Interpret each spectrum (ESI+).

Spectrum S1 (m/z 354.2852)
354.286   0.02 = C17H40NO6+ precursor
175.133   0.06 = C9H19O3+
163.133   0.03
119.071   0.04
104.079   0.04
103.076   1.00 = C5H11O2+
101.097   0.03
89.060   0.03
87.045   0.11 = C4H7O2+
59.050   0.20 = C3H7O+
ID: Ion C17H40NO6+, likely [M+NH4]+ of C17H36O6; structure open. Class: Organooxygen compounds. tR 4.8 min.
Possible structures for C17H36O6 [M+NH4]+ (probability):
  42% CCCCOCCOCCOCOCCOCCOCCCC
  58% other

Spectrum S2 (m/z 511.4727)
311.259   0.22 = C19H35O3+
184.074   0.17
147.066   0.27 = C6H11O4+
129.055   0.43 = C6H9O3+
111.045   0.32 = C6H7O2+
101.061   0.36 = C5H9O2+
85.102   0.64 = C6H13+
71.086   1.00 = C5H11+
59.061   0.19
57.071   0.75 = C4H9+
ID: Ion formula C32H63O4+; adduct and structure open. Class: Fatty Acyls. tR 4.9 min.

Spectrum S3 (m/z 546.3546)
546.355   0.54 = C26H54NNaO7P+ precursor
488.285   0.08
487.281   0.45 = C23H45NaO7P+ (loss of C3H9N)
341.305   0.10 = C21H41O3+
146.982   0.28 = C2H5NaO4P+
104.108   1.00 = C5H14NO+
86.097   0.19 = C5H12N+
71.086   0.04
59.061   0.06
57.071   0.04
ID: Ion formula C26H54NNaO7P+; adduct and structure open. tR 4.9 min.

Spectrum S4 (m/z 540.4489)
523.422   0.32 = C28H59O8+ (loss of NH3)
133.086   0.34
102.128   0.29
91.932   0.55
89.061   1.00
88.113   0.33
85.102   0.28 = C6H13+
71.086   0.26 = C5H11+
59.061   0.70
57.071   0.35 = C4H9+
ID: Ion formula C28H62NO8+; adduct and structure open. Class: Organooxygen compounds. tR 4.9 min.

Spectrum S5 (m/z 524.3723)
524.373   0.48 = C26H55NO7P+ precursor
506.361   0.07 = C26H53NO6P+ (loss of H2O)
341.305   0.02
185.077   0.03
184.074   1.00 = C5H15NO4P+
125.000   0.12 = C2H6O4P+
105.111   0.03
104.108   0.81 = C5H14NO+
86.097   0.25 = C5H12N+
60.082   0.07 = C3H10N+
ID: Level 3: LPC 18:0 | C26H54NO7P | [M+H]+. The spectrum gives chain length, not branching or attachment site. tR 4.9 min.

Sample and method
Species: Homo sapiens
Mass spectrometer: Q-Exactive
Preparation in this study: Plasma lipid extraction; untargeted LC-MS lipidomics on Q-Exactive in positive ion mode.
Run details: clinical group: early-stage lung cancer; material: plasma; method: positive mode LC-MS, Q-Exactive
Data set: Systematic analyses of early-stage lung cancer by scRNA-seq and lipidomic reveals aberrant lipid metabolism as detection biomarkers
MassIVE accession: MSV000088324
